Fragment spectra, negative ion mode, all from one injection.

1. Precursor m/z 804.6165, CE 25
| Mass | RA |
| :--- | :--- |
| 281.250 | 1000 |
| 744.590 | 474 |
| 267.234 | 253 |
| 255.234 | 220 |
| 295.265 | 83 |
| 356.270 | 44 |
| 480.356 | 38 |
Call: C44H87NO9P-; most likely C43H86NO7P as [M+HCOO]-. No structure assigned. Class: Glycerophospholipids. Confidence 0.91. Eluted at 11.9 min.
Peak assignments: 255.234 = C16H31O2-; 267.234 = C17H31O2-; 281.250 = C18H33O2-; 295.265 = C19H35O2-

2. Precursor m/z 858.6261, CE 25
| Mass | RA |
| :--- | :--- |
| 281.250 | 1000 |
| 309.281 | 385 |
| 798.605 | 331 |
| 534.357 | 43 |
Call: [M+HCOO]- of PC 18:1_20:1, C46H88NO8P (rule-based lipid annotation). Double-bond positions are not determined. Eluted at 11.7 min.
Peak assignments: 281.250 = C18H33O2-; 309.281 = C20H37O2-; 534.357 = C27H53NO7P-; 798.605 = C45H85NO8P- (loss of C2H4O2)

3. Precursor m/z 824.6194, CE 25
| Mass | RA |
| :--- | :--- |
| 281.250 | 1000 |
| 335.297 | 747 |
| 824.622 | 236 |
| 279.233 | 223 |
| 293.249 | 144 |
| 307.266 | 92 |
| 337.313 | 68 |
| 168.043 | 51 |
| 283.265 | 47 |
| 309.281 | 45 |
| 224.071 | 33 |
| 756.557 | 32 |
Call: C47H87NO8P-; most likely C47H88NO8P as [M-H]-. No structure assigned. Confidence 0.98. Eluted at 12.0 min.
Structure candidates for C47H88NO8P [M-H]-, most likely first: CCCCCC=CCC=CCCCCCCCCCCCC(=O)OCC(COP(=O)(O)OCCN(C)C)OC(=O)CCCCCCCCCC=CCCCCCC, p=12%; CCCCCC=CCC=CCCCCCCCCCCCC(=O)OC(COC(=O)CCCCCCCC=CCCCCCCCC)COP(=O)(O)OCCN(C)C, p=10%; something else, p=78%
Peak assignments: 168.043 = C4H11NO4P-; 279.233 = C18H31O2-; 281.250 = C18H33O2-; 283.265 = C18H35O2-; 293.249 = C19H33O2-; 309.281 = C20H37O2-; 335.297 = C22H39O2-; 824.622 = C47H87NO8P- precursor

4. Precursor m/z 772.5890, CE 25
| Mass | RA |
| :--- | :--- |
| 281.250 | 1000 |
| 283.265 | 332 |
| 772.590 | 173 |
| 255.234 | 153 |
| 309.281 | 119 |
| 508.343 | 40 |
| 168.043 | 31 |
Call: C43H83NO8P-; most likely C43H84NO8P as [M-H]-. No structure assigned. Confidence 0.99. Eluted at 11.7 min.
Structure candidates for C43H84NO8P [M-H]-, most likely first: PE-NMe2(18:1(11Z)/18:0), CCCCCCC=CCCCCCCCCCC(=O)OCC(COP(=O)(O)OCCN(C)C)OC(=O)CCCCCCCCCCCCCCCCC, p=7%; CCCCCCCCC=CCCCCCCCC(=O)OC(COC(=O)CCCCCCCCCCCCCCCCC)COP(=O)([O-])OC[N+](C)(C)C, p=4%; something else, p=89%
Peak assignments: 255.234 = C16H31O2-; 281.250 = C18H33O2-; 283.265 = C18H35O2-; 309.281 = C20H37O2-; 772.590 = C43H83NO8P- precursor

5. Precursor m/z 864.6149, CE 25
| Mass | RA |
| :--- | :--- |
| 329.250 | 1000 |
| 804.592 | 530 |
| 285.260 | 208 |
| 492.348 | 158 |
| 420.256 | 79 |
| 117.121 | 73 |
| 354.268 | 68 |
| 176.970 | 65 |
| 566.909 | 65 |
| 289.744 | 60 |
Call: C49H87NO9P-; most likely C48H86NO7P as [M+HCOO]-. No structure assigned. Confidence 0.95. Eluted at 11.6 min.
Peak assignments: 285.260 = C21H33-; 329.250 = C22H33O2-; 420.256 = C27H34NO3-; 492.348 = C25H51NO6P-; 804.592 = C47H83NO7P- (loss of C2H4O2)

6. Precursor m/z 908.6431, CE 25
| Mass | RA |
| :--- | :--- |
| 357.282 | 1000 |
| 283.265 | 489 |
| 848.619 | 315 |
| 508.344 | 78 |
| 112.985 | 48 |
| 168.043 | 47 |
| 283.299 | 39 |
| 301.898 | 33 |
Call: Level 3: PC 18:0_24:5 | C50H90NO8P | [M+HCOO]-. Chain lengths come from the fragments; sn-positions and double-bond positions are open. Eluted at 11.6 min.
Peak assignments: 168.043 = C4H11NO4P-; 283.265 = C18H35O2-; 357.282 = C24H37O2-; 508.344 = C25H51NO7P-; 848.619 = C49H87NO8P- (loss of C2H4O2)

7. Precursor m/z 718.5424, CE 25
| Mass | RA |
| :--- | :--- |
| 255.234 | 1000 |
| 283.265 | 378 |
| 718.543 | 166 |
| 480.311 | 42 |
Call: phosphatidylethanolamine; PE 16:0_18:0; C39H78NO8P; [M-H]-. Branching and the place of the chain on the backbone are not determined. Eluted at 12.0 min.
Peak assignments: 255.234 = C16H31O2-; 283.265 = C18H35O2-; 480.311 = C23H47NO7P-; 718.543 = C39H77NO8P- precursor

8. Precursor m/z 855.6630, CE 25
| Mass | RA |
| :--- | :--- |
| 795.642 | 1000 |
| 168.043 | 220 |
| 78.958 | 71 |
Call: C48H92N2O8P-; most likely C47H91N2O6P as [M+HCOO]-. No structure assigned. Class: Sphingolipids. Confidence 0.99. Eluted at 11.7 min.
Peak assignments: 168.043 = C4H11NO4P-; 795.642 = C46H88N2O6P- (loss of C2H4O2)

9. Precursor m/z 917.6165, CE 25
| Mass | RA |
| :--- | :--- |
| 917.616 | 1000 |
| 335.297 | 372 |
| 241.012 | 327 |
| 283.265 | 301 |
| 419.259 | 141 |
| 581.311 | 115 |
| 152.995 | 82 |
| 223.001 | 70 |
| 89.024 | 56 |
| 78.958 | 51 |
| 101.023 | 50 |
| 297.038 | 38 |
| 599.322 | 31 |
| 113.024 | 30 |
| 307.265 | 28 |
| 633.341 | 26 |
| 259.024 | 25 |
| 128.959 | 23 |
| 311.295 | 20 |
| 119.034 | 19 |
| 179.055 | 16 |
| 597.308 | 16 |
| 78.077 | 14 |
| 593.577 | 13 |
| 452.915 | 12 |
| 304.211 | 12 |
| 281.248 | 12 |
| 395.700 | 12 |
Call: Level 3: PI 18:0_22:2 | C49H91O13P | [M-H]-. Double-bond positions are not determined. Eluted at 11.7 min.
Peak assignments: 152.995 = C3H6O5P-; 223.001 = C6H8O7P-; 241.012 = C6H10O8P-; 259.024 = C6H12O9P-; 283.265 = C18H35O2-; 307.265 = C20H35O2-; 335.297 = C22H39O2-; 419.259 = C21H40O6P-; 581.311 = C27H50O11P-; 597.308 = C27H50O12P-; 599.322 = C27H52O12P-; 633.341 = C31H54O11P-; 917.616 = C49H90O13P- precursor

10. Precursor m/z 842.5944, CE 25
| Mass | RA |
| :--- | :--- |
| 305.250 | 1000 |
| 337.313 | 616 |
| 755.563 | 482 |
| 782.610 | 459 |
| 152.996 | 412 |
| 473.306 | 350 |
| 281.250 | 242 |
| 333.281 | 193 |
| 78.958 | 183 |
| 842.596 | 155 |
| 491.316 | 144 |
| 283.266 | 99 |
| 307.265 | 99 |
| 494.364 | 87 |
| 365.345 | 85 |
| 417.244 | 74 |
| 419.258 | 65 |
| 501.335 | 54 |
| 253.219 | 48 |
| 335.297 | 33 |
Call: Level 3: PS 18:1_22:1 | C46H86NO10P | [M-H]-. Chain lengths come from the fragments; sn-positions and double-bond positions are open. Eluted at 11.8 min.
Peak assignments: 152.996 = C3H6O5P-; 253.219 = C16H29O2-; 281.250 = C18H33O2-; 283.266 = C18H35O2-; 305.250 = C20H33O2-; 307.265 = C20H35O2-; 333.281 = C22H37O2-; 337.313 = C22H41O2-; 419.258 = C21H40O6P-; 473.306 = C25H46O6P-; 491.316 = C25H48O7P-; 494.364 = C25H53NO6P-; 755.563 = C43H80O8P- (loss of C3H5NO2); 842.596 = C46H85NO10P- precursor

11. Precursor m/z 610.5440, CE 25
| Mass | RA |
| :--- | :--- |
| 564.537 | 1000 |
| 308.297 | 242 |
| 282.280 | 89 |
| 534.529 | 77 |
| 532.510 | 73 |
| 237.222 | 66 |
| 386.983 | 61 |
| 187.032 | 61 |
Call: Ion formula C37H72NO5-; adduct and structure open. Confidence 1.00. Eluted at 12.0 min.
Peak assignments: 237.222 = C16H29O-; 308.297 = C20H38NO-; 564.537 = C36H70NO3- (loss of CH2O2)

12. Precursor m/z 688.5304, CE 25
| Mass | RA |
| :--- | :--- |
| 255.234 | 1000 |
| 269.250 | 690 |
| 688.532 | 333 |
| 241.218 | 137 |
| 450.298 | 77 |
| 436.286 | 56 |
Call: C38H75NO7P-; most likely C38H76NO7P as [M-H]-. No structure assigned. Confidence 0.97. Eluted at 11.8 min.
Peak assignments: 241.218 = C15H29O2-; 255.234 = C16H31O2-; 269.250 = C17H33O2-; 436.286 = C21H43NO6P-; 688.532 = C38H75NO7P- precursor

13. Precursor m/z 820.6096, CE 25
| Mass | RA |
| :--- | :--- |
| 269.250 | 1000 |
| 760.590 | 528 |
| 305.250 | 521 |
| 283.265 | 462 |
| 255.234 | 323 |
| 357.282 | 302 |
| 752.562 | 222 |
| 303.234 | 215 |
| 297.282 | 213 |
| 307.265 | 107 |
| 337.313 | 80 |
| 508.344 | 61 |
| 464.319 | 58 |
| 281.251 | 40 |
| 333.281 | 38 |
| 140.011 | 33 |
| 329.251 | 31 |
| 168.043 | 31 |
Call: [M+HCOO]- of PC 35:0, C43H86NO8P (rule-based lipid annotation). Eluted at 12.0 min.
Peak assignments: 255.234 = C16H31O2-; 269.250 = C17H33O2-; 283.265 = C18H35O2-; 297.282 = C19H37O2-; 303.234 = C20H31O2-; 305.250 = C20H33O2-; 307.265 = C20H35O2-; 337.313 = C22H41O2-; 357.282 = C24H37O2-; 752.562 = C43H79NO7P- (loss of CH8O3); 760.590 = C42H83NO8P- (loss of C2H4O2)

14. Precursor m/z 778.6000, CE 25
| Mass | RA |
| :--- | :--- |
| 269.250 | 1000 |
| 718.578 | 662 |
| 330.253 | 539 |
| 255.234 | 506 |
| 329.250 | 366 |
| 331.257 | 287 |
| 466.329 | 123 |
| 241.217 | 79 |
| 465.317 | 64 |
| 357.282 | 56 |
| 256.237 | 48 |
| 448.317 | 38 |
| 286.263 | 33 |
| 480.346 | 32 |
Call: Ion formula C42H85NO9P-; adduct and structure open. Confidence 0.99. Eluted at 11.6 min.
Peak assignments: 241.217 = C15H29O2-; 255.234 = C16H31O2-; 269.250 = C17H33O2-; 329.250 = C22H33O2-; 718.578 = C40H81NO7P- (loss of C2H4O2)

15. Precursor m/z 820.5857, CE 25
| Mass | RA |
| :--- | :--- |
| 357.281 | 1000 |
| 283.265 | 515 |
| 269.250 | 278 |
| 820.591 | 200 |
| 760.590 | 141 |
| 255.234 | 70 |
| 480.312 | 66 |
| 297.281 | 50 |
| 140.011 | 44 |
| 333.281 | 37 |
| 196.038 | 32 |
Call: C47H83NO8P-; most likely C47H84NO8P as [M-H]-. No structure assigned. Confidence 0.92. Eluted at 11.9 min.
Peak assignments: 140.011 = C2H7NO4P-; 255.234 = C16H31O2-; 269.250 = C17H33O2-; 283.265 = C18H35O2-; 297.281 = C19H37O2-; 357.281 = C24H37O2-; 480.312 = C23H47NO7P-; 820.591 = C47H83NO8P- precursor

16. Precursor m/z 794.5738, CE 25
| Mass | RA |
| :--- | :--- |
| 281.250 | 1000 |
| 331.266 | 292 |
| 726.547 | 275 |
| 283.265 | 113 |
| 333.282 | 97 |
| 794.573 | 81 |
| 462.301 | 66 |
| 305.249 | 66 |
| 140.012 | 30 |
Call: C45H81NO8P-; most likely C45H82NO8P as [M-H]-. No structure assigned. Confidence 0.99. Eluted at 11.6 min.
Peak assignments: 281.250 = C18H33O2-; 283.265 = C18H35O2-; 305.249 = C20H33O2-; 331.266 = C22H35O2-; 333.282 = C22H37O2-; 462.301 = C23H45NO6P-; 726.547 = C41H77NO7P- (loss of C4H4O); 794.573 = C45H81NO8P- precursor

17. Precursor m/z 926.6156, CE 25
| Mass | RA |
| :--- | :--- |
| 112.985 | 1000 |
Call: Unknown. Eluted at 11.7 min.

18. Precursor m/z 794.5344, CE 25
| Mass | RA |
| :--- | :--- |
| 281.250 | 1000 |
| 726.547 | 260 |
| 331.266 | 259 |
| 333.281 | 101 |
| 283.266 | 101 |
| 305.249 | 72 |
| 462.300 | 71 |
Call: [M-H+HCOONa]- of PE O-36:3, C41H78NO7P. Another ion of the same compound would help confirm this. Confidence 0.91. Eluted at 11.6 min.
Peak assignments: 281.250 = C18H33O2-; 283.266 = C18H35O2-; 305.249 = C20H33O2-; 331.266 = C22H35O2-; 333.281 = C22H37O2-; 462.300 = C23H45NO6P-; 726.547 = C41H77NO7P- (loss of CHNaO2)

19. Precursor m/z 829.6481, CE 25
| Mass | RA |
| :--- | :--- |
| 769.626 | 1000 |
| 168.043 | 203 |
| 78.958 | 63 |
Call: [M+HCOO]- of SM 40:2;O2, C45H89N2O6P. Confidence 0.91. Eluted at 11.8 min.
Peak assignments: 168.043 = C4H11NO4P-; 769.626 = C44H86N2O6P- (loss of C2H4O2)

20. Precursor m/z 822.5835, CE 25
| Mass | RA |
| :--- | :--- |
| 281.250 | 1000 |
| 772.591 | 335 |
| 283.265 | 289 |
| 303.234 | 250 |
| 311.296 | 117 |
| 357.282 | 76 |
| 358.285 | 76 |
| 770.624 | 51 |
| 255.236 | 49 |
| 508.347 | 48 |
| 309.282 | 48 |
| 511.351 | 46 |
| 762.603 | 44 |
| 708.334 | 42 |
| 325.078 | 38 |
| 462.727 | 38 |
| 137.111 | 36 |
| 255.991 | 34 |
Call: Unassigned. Eluted at 11.8 min.

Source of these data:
Organism: Homo sapiens
Mass spectrometer: ABI Sciex 6600 TripleTOF
Genotype: wild type
Strain: PLC/PRF/5 (PLC) hepatocellular carcinoma cell line
Material: Cultured cells
Sample: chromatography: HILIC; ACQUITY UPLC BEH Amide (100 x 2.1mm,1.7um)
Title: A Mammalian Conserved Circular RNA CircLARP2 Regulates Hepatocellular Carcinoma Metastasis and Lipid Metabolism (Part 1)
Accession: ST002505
